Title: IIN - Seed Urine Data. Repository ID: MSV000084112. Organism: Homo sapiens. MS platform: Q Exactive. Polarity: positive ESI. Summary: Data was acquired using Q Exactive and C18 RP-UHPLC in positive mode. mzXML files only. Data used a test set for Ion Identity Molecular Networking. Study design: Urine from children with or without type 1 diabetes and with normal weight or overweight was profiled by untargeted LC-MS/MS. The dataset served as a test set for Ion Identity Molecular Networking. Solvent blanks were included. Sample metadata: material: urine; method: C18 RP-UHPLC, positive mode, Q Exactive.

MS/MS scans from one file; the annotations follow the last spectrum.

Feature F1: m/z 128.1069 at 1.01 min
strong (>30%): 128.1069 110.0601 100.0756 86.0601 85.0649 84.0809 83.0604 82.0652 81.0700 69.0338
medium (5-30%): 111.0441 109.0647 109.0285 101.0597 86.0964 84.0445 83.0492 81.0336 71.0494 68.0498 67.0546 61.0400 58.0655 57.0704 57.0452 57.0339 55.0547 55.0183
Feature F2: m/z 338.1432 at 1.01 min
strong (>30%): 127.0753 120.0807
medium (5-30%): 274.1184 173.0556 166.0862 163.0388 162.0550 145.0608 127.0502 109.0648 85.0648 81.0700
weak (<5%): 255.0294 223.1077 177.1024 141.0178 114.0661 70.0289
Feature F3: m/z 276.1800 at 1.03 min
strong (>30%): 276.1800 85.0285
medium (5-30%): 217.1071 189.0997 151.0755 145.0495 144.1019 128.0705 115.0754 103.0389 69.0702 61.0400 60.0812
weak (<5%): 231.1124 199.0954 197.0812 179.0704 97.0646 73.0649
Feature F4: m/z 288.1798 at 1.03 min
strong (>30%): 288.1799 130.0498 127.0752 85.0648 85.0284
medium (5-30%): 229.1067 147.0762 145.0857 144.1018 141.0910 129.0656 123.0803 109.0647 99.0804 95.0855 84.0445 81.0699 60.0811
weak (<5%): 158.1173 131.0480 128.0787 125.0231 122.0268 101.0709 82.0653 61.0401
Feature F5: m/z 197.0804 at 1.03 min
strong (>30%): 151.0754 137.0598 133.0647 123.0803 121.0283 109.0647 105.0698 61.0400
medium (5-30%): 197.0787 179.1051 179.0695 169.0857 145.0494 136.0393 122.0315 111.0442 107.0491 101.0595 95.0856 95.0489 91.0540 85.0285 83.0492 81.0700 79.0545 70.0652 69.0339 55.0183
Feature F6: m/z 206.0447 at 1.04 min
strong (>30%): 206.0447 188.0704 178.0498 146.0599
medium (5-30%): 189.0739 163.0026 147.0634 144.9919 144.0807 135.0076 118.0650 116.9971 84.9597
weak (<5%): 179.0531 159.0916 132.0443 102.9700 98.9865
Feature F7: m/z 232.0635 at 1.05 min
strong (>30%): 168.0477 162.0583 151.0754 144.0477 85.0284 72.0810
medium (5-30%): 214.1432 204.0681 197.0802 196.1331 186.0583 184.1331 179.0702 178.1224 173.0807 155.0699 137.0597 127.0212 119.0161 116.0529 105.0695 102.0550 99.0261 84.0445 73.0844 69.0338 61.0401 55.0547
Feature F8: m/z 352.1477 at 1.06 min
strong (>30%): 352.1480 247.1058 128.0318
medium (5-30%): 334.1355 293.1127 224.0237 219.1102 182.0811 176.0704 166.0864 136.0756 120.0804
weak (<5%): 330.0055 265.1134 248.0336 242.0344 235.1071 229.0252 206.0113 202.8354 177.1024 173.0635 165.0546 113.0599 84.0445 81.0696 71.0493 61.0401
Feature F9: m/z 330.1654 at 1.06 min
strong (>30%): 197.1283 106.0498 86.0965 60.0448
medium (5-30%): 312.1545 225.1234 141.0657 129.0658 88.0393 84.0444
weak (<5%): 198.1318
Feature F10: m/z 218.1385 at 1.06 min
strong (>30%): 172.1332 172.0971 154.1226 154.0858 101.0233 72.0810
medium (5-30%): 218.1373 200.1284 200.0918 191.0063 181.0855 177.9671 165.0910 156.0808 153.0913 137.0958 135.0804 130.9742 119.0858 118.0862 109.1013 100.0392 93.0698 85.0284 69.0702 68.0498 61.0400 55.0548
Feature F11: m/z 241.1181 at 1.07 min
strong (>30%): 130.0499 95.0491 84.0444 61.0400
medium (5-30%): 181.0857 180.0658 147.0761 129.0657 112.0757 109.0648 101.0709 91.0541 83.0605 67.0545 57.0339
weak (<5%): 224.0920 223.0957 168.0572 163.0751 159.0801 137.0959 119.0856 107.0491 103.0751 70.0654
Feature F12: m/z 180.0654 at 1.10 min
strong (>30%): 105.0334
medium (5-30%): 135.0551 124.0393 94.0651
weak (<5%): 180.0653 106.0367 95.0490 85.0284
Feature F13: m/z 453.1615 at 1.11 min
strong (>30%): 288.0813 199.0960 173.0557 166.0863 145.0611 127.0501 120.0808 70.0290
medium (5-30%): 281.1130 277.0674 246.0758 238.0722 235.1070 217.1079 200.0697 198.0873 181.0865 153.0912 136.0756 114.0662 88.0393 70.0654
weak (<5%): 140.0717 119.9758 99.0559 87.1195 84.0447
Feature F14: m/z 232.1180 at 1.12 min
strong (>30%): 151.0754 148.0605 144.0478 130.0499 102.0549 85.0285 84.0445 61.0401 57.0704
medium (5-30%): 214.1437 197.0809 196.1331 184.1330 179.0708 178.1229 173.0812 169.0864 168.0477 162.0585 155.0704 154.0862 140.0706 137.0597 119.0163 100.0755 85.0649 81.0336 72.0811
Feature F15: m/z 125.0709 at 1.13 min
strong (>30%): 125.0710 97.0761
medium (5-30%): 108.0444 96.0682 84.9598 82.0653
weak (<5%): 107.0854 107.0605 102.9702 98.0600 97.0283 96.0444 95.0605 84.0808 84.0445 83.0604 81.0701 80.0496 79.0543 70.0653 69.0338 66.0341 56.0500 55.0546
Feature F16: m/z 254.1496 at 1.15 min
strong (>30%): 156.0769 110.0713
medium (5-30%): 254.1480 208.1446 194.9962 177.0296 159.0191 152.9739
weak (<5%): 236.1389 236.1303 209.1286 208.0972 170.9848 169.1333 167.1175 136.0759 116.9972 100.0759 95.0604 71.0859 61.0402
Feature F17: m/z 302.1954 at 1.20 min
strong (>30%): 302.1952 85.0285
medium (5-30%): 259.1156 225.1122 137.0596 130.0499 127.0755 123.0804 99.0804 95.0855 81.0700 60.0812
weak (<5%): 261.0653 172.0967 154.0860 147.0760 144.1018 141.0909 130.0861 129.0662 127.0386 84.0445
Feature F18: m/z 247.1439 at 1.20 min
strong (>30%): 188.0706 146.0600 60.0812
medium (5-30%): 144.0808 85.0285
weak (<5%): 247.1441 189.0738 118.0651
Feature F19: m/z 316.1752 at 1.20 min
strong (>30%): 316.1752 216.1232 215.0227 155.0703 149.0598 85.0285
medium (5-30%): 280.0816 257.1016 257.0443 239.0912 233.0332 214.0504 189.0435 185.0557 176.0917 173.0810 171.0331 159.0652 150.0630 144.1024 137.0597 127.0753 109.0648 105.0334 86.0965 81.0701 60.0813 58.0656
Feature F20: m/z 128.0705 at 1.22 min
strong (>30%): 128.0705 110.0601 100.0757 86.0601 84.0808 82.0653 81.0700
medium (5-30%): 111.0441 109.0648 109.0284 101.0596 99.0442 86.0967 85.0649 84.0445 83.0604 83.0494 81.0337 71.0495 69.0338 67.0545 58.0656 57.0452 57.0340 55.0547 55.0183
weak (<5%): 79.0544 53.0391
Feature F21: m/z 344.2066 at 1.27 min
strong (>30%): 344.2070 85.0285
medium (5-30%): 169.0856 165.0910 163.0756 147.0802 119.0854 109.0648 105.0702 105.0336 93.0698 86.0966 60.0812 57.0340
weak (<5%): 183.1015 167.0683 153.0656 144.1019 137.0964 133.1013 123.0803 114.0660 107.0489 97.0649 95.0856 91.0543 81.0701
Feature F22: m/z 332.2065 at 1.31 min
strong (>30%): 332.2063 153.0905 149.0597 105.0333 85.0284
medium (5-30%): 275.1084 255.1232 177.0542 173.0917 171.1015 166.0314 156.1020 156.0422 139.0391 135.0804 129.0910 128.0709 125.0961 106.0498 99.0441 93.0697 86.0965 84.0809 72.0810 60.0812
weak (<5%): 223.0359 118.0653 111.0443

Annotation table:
F1 (128.1069): Composition C7H14NO+; not identified further.
Assigned peaks: m/z 55.0183 C3H3O+ (C4H11N lost); m/z 55.0547 C4H7+ (C3H7NO lost); m/z 57.0339 C3H5O+ (C4H9N lost); m/z 57.0704 C4H9+ (C3H5NO lost); m/z 58.0655 C3H8N+ (C4H6O lost); m/z 67.0546 C5H7+ (C2H7NO lost); m/z 68.0498 C4H6N+ (C3H8O lost); m/z 69.0338 C4H5O+ (C3H9N lost); m/z 71.0494 C4H7O+ (C3H7N lost); m/z 81.0700 C6H9+ (CH5NO lost); m/z 82.0652 C5H8N+ (C2H6O lost); m/z 83.0492 C5H7O+ (C2H7N lost); m/z 84.0445 C4H6NO+ (C3H8 lost); m/z 84.0809 C5H10N+ (C2H4O lost); m/z 85.0649 C5H9O+ (C2H5N lost); m/z 86.0601 C4H8NO+ (C3H6 lost); m/z 86.0964 C5H12N+ (C2H2O lost); m/z 100.0756 C5H10NO+ (C2H4 lost); m/z 128.1069 C7H14NO+ precursor
F2 (338.1432): Composition C13H24NO9+; not identified further.
Assigned peaks: m/z 81.0700 C6H9+; m/z 85.0648 C5H9O+; m/z 109.0648 C7H9O+; m/z 127.0753 C7H11O2+; m/z 141.0178 C6H5O4+; m/z 162.0550 C9H8NO2+; m/z 163.0388 C9H7O3+; m/z 166.0862 C9H12NO2+
F3 (276.1800): Fragments are those of a acylcarnitine. Mass fits CAR 6:0;O, C13H25NO5, as [M+H]+.
Assigned peaks: m/z 60.0812 C3H10N+; m/z 69.0702 C5H9+; m/z 73.0649 C4H9O+; m/z 85.0285 C4H5O2+; m/z 103.0389 C4H7O3+; m/z 115.0754 C6H11O2+; m/z 128.0705 C6H10NO2+; m/z 144.1019 C7H14NO2+; m/z 145.0495 C6H9O4+; m/z 151.0755 C9H11O2+; m/z 217.1071 C10H17O5+ (C3H9N lost); m/z 276.1800 C13H26NO5+ precursor
F4 (288.1798): CAR 7:1;O, C14H25NO5, [M+H]+; acylcarnitine by its class-specific fragments.
Assigned peaks: m/z 60.0811 C3H10N+; m/z 81.0699 C6H9+; m/z 84.0445 C4H6NO+; m/z 85.0284 C4H5O2+; m/z 85.0648 C5H9O+; m/z 95.0855 C7H11+; m/z 99.0804 C6H11O+; m/z 109.0647 C7H9O+; m/z 123.0803 C8H11O+; m/z 127.0752 C7H11O2+; m/z 130.0498 C5H8NO3+; m/z 141.0910 C8H13O2+; m/z 144.1018 C7H14NO2+; m/z 145.0857 C7H13O3+; m/z 158.1173 C8H16NO2+; m/z 229.1067 C11H17O5+ (C3H9N lost); m/z 288.1799 C14H26NO5+ precursor
F5 (197.0804): Ion C10H13O4+; neutral C10H12O4, RDBE 5; structure open.
Assigned peaks: m/z 55.0183 C3H3O+; m/z 69.0339 C4H5O+; m/z 79.0545 C6H7+; m/z 81.0700 C6H9+; m/z 83.0492 C5H7O+; m/z 85.0285 C4H5O2+; m/z 91.0540 C7H7+; m/z 95.0489 C6H7O+; m/z 95.0856 C7H11+; m/z 101.0595 C5H9O2+ (C5H4O2 lost); m/z 105.0698 C8H9+ (C2H4O4 lost); m/z 107.0491 C7H7O+ (C3H6O3 lost); m/z 109.0647 C7H9O+ (C3H4O3 lost); m/z 111.0442 C6H7O2+ (C4H6O2 lost); m/z 121.0283 C7H5O2+ (C3H8O2 lost); m/z 123.0803 C8H11O+ (C2H2O3 lost); m/z 133.0647 C9H9O+ (CH2O2 + H2O lost); m/z 137.0598 C8H9O2+ (C2H4O2 lost); m/z 145.0494 C6H9O4+ (C4H4 lost); m/z 151.0754 C9H11O2+ (CH2O2 lost); m/z 169.0857 C9H13O3+ (CO lost); m/z 179.0695 C10H11O3+ (H2O lost); m/z 197.0787 C10H13O4+ precursor
F6 (206.0447): C10H8NO4+; most likely C10H7NO4 as [M+H]+. No structure assigned.
Assigned peaks: m/z 118.0650 C8H8N+ (C2O4 lost); m/z 178.0498 C9H8NO3+ (CO lost); m/z 206.0447 C10H8NO4+ precursor
Possible structures for C10H7NO4 [M+H]+ (probability): xanthurenic acid, O=C(O)c1cc(O)c2cccc(O)c2n1, p=0.22; 6-hydroxykynurenic acid, O=C(O)c1cc(=O)c2cc(O)ccc2[nH]1, p=0.04; other, p=0.74
F7 (232.0635): Composition C9H14NO4S+; not identified further.
Assigned peaks: m/z 55.0547 C4H7+; m/z 69.0338 C4H5O+; m/z 72.0810 C4H10N+; m/z 84.0445 C4H6NO+; m/z 85.0284 C4H5O2+; m/z 99.0261 C5H7S+; m/z 102.0550 C4H8NO2+; m/z 105.0695 C8H9+; m/z 116.0529 C5H10NS+; m/z 119.0161 C4H7O2S+; m/z 127.0212 C6H7OS+; m/z 137.0597 C8H9O2+ (CH5NO2S lost); m/z 144.0477 C6H10NOS+ (C3H4O3 lost); m/z 151.0754 C9H11O2+ (H3NO2S lost); m/z 155.0699 C8H11O3+ (CH3NOS lost); m/z 162.0583 C6H12NO2S+ (C3H2O2 lost); m/z 168.0477 C8H10NOS+ (CH2O2 + H2O lost); m/z 173.0807 C8H13O4+ (CHNS lost); m/z 186.0583 C8H12NO2S+ (CH2O2 lost); m/z 204.0681 C8H14NO3S+ (CO lost)
Possible structures for C9H15NO5S [M+H-H2O]+ (probability): CC(=O)NC(CSCC(C)C(=O)O)C(=O)O, p=0.07; CC(=O)NC(CSCCCC(=O)O)C(=O)O (in silico), p=0.03; other, p=0.90
F8 (352.1477): C14H23N3NaO6+; most likely C14H23N3O6 as [M+Na]+. No structure assigned.
Assigned peaks: m/z 71.0493 C4H7O+; m/z 84.0445 C4H6NO+; m/z 113.0599 C6H9O2+; m/z 120.0804 C8H10N+; m/z 128.0318 C3H7NNaO3+; m/z 136.0756 C8H10NO+; m/z 165.0546 C9H9O3+; m/z 166.0864 C9H12NO2+; m/z 176.0704 C10H10NO2+; m/z 177.1024 C10H13N2O+; m/z 182.0811 C9H12NO3+; m/z 219.1102 C10H16N2NaO2+; m/z 235.1071 C12H15N2O3+; m/z 247.1058 C11H16N2NaO3+; m/z 293.1127 C14H17N2O5+ (H6NNaO lost); m/z 352.1480 C14H23N3NaO6+ precursor
F9 (330.1654): Composition C14H24N3O6+; not identified further. Likely class: Carboxylic acids and derivatives.
Assigned peaks: m/z 60.0448 C2H6NO+; m/z 84.0444 C4H6NO+; m/z 86.0965 C5H12N+; m/z 88.0393 C3H6NO2+; m/z 106.0498 C3H8NO3+; m/z 129.0658 C5H9N2O2+; m/z 141.0657 C6H9N2O2+; m/z 197.1283 C10H17N2O2+; m/z 225.1234 C11H17N2O3+; m/z 312.1545 C14H22N3O5+ (H2O lost)
Possible structures (probability): Glu-Leu-Ser, CC(C)CC(NC(=O)C(N)CCC(=O)O)C(=O)NC(CO)C(=O)O as [M+H-H2O]+, p=0.12; CC(C)CC(NC(=O)C1CCC(=O)N1)C(=O)NC(CO)C(=O)O as [M+H]+ (in silico), p=0.07; Glu-Ile-Ser, CCC(C)C(NC(=O)C(N)CCC(=O)O)C(=O)NC(CO)C(=O)O as [M+H-H2O]+, p=0.04; other, p=0.77
F10 (218.1385): Composition C10H20NO4+; not identified further.
Assigned peaks: m/z 55.0548 C4H7+; m/z 68.0498 C4H6N+; m/z 69.0702 C5H9+; m/z 72.0810 C4H10N+; m/z 85.0284 C4H5O2+; m/z 93.0698 C7H9+; m/z 100.0392 C4H6NO2+; m/z 101.0233 C4H5O3+; m/z 109.1013 C8H13+; m/z 118.0862 C5H12NO2+; m/z 119.0858 C9H11+ (CH9NO4 lost); m/z 135.0804 C9H11O+ (CH9NO3 lost); m/z 137.0958 C9H13O+ (CH7NO3 lost); m/z 153.0913 C9H13O2+ (CH7NO2 lost); m/z 154.0858 C8H12NO2+ (C2H8O2 lost); m/z 154.1226 C9H16NO+ (CH2O2 + H2O lost); m/z 165.0910 C10H13O2+ (2 H2O + NH3 lost); m/z 172.0971 C8H14NO3+ (C2H6O lost); m/z 172.1332 C9H18NO2+ (CH2O2 lost); m/z 200.1284 C10H18NO3+ (H2O lost); m/z 218.1373 C10H20NO4+ precursor
F11 (241.1181): C11H16N2O4, [M+H]+: CC=CC=CC(=O)NC(CCC(N)=O)C(=O)O or an isomer (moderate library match).
Assigned peaks: m/z 57.0339 C3H5O+; m/z 67.0545 C5H7+; m/z 70.0654 C4H8N+; m/z 83.0605 C4H7N2+; m/z 84.0444 C4H6NO+; m/z 91.0541 C7H7+; m/z 95.0491 C6H7O+; m/z 101.0709 C4H9N2O+; m/z 109.0648 C7H9O+; m/z 112.0757 C6H10NO+; m/z 129.0657 C5H9N2O2+; m/z 130.0499 C5H8NO3+; m/z 137.0959 C9H13O+; m/z 147.0761 C5H11N2O3+ (C6H6O lost); m/z 163.0751 C10H11O2+ (CH6N2O2 lost); m/z 181.0857 C10H13O3+ (CH4N2O lost); m/z 224.0920 C11H14NO4+ (NH3 lost)
F12 (180.0654): Composition C9H10NO3+; not identified further.
Assigned peaks: m/z 94.0651 C6H8N+ (C3H2O3 lost); m/z 105.0334 C7H5O+ (C2H5NO2 lost); m/z 124.0393 C6H6NO2+ (C3H4O lost); m/z 180.0653 C9H10NO3+ precursor
F13 (453.1615): C19H25N4O9+; most likely C19H24N4O9 as [M+H]+. No structure assigned.
Assigned peaks: m/z 70.0290 C3H4NO+; m/z 70.0654 C4H8N+; m/z 84.0447 C4H6NO+; m/z 88.0393 C3H6NO2+; m/z 114.0662 C4H8N3O+; m/z 120.0808 C8H10N+; m/z 127.0501 C5H7N2O2+; m/z 136.0756 C8H10NO+; m/z 145.0611 C5H9N2O3+; m/z 153.0912 C9H13O2+; m/z 166.0863 C9H12NO2+; m/z 173.0557 C6H9N2O4+; m/z 181.0865 C10H13O3+; m/z 198.0873 C8H12N3O3+; m/z 199.0960 C10H15O4+; m/z 235.1070 C12H15N2O3+; m/z 246.0758 C13H12NO4+; m/z 277.0674 C9H13N2O8+; m/z 281.1130 C13H17N2O5+
Possible structures for C19H24N4O9 [M+H]+ (probability): NCC(=O)NC(CC(=O)O)C(=O)NC(CC(=O)O)C(=O)NC(Cc1ccccc1)C(=O)O (in silico), p=0.07; NC(CC(=O)O)C(=O)NCC(=O)NC(CC(=O)O)C(=O)NC(Cc1ccccc1)C(=O)O (in silico), p=0.04; other, p=0.89
F14 (232.1180): C10H18NO5+; most likely C10H17NO5 as [M+H]+. No structure assigned.
Assigned peaks: m/z 57.0704 C4H9+; m/z 72.0811 C4H10N+; m/z 81.0336 C5H5O+; m/z 84.0445 C4H6NO+; m/z 85.0285 C4H5O2+; m/z 85.0649 C5H9O+; m/z 100.0755 C5H10NO+; m/z 102.0549 C4H8NO2+; m/z 130.0499 C5H8NO3+; m/z 137.0597 C8H9O2+ (C2H9NO3 lost); m/z 140.0706 C7H10NO2+ (C3H8O3 lost); m/z 148.0605 C5H10NO4+ (C5H8O lost); m/z 151.0754 C9H11O2+ (CH7NO3 lost); m/z 154.0862 C8H12NO2+ (C2H6O3 lost); m/z 155.0704 C8H11O3+ (C2H7NO2 lost); m/z 169.0864 C9H13O3+ (CH5NO2 lost); m/z 173.0812 C8H13O4+ (C2H5NO lost); m/z 179.0708 C10H11O3+ (2 H2O + NH3 lost); m/z 197.0809 C10H13O4+ (H2O + NH3 lost)
Possible structures for C10H17NO5 [M+H]+ (probability): CC(C)CC(=O)NC(CCC(=O)O)C(=O)O, p=0.19; 2-(2-methylbutanoylamino)pentanedioic acid, CCC(C)C(=O)NC(CCC(=O)O)C(=O)O, p=0.10; other, p=0.71
F15 (125.0709): Composition C6H9N2O+; not identified further.
Assigned peaks: m/z 56.0500 C3H6N+ (C3H3NO lost); m/z 66.0341 C4H4N+ (C2H5NO lost); m/z 69.0338 C4H5O+ (C2H4N2 lost); m/z 70.0653 C4H8N+ (C2HNO lost); m/z 80.0496 C5H6N+ (CH3NO lost); m/z 82.0653 C5H8N+ (HNCO lost); m/z 83.0604 C4H7N2+ (C2H2O lost); m/z 84.0445 C4H6NO+ (C2H3N lost); m/z 95.0605 C5H7N2+ (CH2O lost); m/z 96.0444 C5H6NO+ (CH3N lost); m/z 97.0761 C5H9N2+ (CO lost); m/z 98.0600 C5H8NO+ (HCN lost); m/z 107.0605 C6H7N2+ (H2O lost); m/z 108.0444 C6H6NO+ (NH3 lost); m/z 125.0710 C6H9N2O+ precursor
F16 (254.1496): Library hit: CCCCCC(=O)NC(Cc1c[nH]cn1)C(=O)O; C12H19N3O3; [M+H]+.
Assigned peaks: m/z 71.0859 C5H11+ (piece *CCCCC); m/z 95.0604 C5H7N2+; m/z 100.0759 C5H10NO+; m/z 110.0713 C5H8N3+ histidine immonium; m/z 136.0759 C8H10NO+; m/z 156.0769 C6H10N3O2+ (piece *NC(Cc1c[nH]cn1)C(=O)O); m/z 167.1175 C9H15N2O+ (C3H5NO2 lost); m/z 169.1333 C9H17N2O+ (C3H3NO2 lost); m/z 208.0972 C11H14NO3+ (CH6N2 lost); m/z 208.1446 C11H18N3O+ (CH2O2 lost); m/z 209.1286 C11H17N2O2+ (CH3NO lost); m/z 236.1389 C12H18N3O2+ (H2O lost); m/z 254.1480 C12H20N3O3+ precursor
F17 (302.1954): acylcarnitine; CAR 8:1;O; C15H27NO5; [M+H]+.
Assigned peaks: m/z 60.0812 C3H10N+; m/z 81.0700 C6H9+; m/z 84.0445 C4H6NO+; m/z 85.0285 C4H5O2+; m/z 95.0855 C7H11+; m/z 99.0804 C6H11O+; m/z 123.0804 C8H11O+; m/z 127.0755 C7H11O2+; m/z 130.0499 C5H8NO3+; m/z 137.0596 C8H9O2+; m/z 141.0909 C8H13O2+; m/z 225.1122 C12H17O4+ (C3H11NO lost); m/z 302.1952 C15H28NO5+ precursor
F18 (247.1439): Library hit: Hypaphorine; C14H18N2O2; [M+H]+; C[N+](C)(C)C(Cc1c[nH]c2ccccc12)C(=O)[O-].
Assigned peaks: m/z 60.0812 C3H10N+ protonated trimethylamine; m/z 118.0651 C8H8N+ (piece *c1c[nH]c2ccccc12); m/z 144.0808 C10H10N+; m/z 146.0600 C9H8NO+; m/z 188.0706 C11H10NO2+ (C3H9N lost); m/z 247.1441 C14H19N2O2+ precursor
F19 (316.1752): CAR 8:2;O2, C15H25NO6, [M+H]+; acylcarnitine by its class-specific fragments.
Assigned peaks: m/z 58.0656 C3H8N+; m/z 60.0813 C3H10N+; m/z 81.0701 C6H9+; m/z 85.0285 C4H5O2+; m/z 86.0965 C5H12N+; m/z 105.0334 C7H5O+; m/z 109.0648 C7H9O+; m/z 127.0753 C7H11O2+; m/z 137.0597 C8H9O2+; m/z 144.1024 C7H14NO2+; m/z 149.0598 C9H9O2+; m/z 155.0703 C8H11O3+; m/z 159.0652 C7H11O4+; m/z 173.0810 C8H13O4+; m/z 176.0917 C7H14NO4+; m/z 216.1232 C10H18NO4+; m/z 239.0912 C12H15O5+ (C3H11NO lost); m/z 257.1016 C12H17O6+ (C3H9N lost); m/z 316.1752 C15H26NO6+ precursor
F20 (128.0705): Composition C6H10NO2+; not identified further.
Assigned peaks: m/z 53.0391 C4H5+ (C2H5NO2 lost); m/z 55.0183 C3H3O+ (C3H7NO lost); m/z 55.0547 C4H7+ (C2H3NO2 lost); m/z 57.0340 C3H5O+ (C3H5NO lost); m/z 58.0656 C3H8N+ (C3H2O2 lost); m/z 67.0545 C5H7+ (CH3NO2 lost); m/z 69.0338 C4H5O+ (C2H5NO lost); m/z 71.0495 C4H7O+ (C2H3NO lost); m/z 81.0337 C5H5O+ (CH5NO lost); m/z 82.0653 C5H8N+ (CH2O2 lost); m/z 83.0494 C5H7O+ (CH3NO lost); m/z 84.0445 C4H6NO+ (C2H4O lost); m/z 84.0808 C5H10N+ (CO2 lost); m/z 85.0649 C5H9O+ (HNCO lost); m/z 86.0601 C4H8NO+ (C2H2O lost); m/z 99.0442 C5H7O2+ (CH3N lost); m/z 100.0757 C5H10NO+ (CO lost); m/z 101.0596 C5H9O2+ (HCN lost); m/z 110.0601 C6H8NO+ (H2O lost); m/z 111.0441 C6H7O2+ (NH3 lost); m/z 128.0705 C6H10NO2+ precursor
F21 (344.2066): CAR 10:2;O2, C17H29NO6, [M+H]+; acylcarnitine by its class-specific fragments. The places of the oxygens and of any double bond are not determined.
Assigned peaks: m/z 57.0340 C3H5O+; m/z 60.0812 C3H10N+; m/z 81.0701 C6H9+; m/z 85.0285 C4H5O2+; m/z 86.0966 C5H12N+; m/z 93.0698 C7H9+; m/z 95.0856 C7H11+; m/z 105.0336 C7H5O+; m/z 105.0702 C8H9+; m/z 109.0648 C7H9O+; m/z 119.0854 C9H11+; m/z 123.0803 C8H11O+; m/z 137.0964 C9H13O+; m/z 144.1019 C7H14NO2+; m/z 147.0802 C10H11O+; m/z 163.0756 C10H11O2+; m/z 165.0910 C10H13O2+; m/z 169.0856 C9H13O3+; m/z 344.2070 C17H30NO6+ precursor
F22 (332.2065): CAR 9:1;O2, C16H29NO6, [M+H]+; acylcarnitine by its class-specific fragments.
Assigned peaks: m/z 60.0812 C3H10N+; m/z 72.0810 C4H10N+; m/z 84.0809 C5H10N+; m/z 85.0284 C4H5O2+; m/z 86.0965 C5H12N+; m/z 93.0697 C7H9+; m/z 99.0441 C5H7O2+; m/z 105.0333 C7H5O+; m/z 106.0498 C3H8NO3+; m/z 111.0443 C6H7O2+; m/z 118.0653 C8H8N+; m/z 125.0961 C8H13O+; m/z 128.0709 C6H10NO2+; m/z 129.0910 C7H13O2+; m/z 135.0804 C9H11O+; m/z 139.0391 C7H7O3+; m/z 149.0597 C9H9O2+; m/z 153.0905 C9H13O2+; m/z 156.0422 C7H8O4+•; m/z 156.1020 C8H14NO2+; m/z 171.1015 C9H15O3+; m/z 177.0542 C10H9O3+; m/z 255.1232 C13H19O5+ (C3H11NO lost); m/z 332.2063 C16H30NO6+ precursor
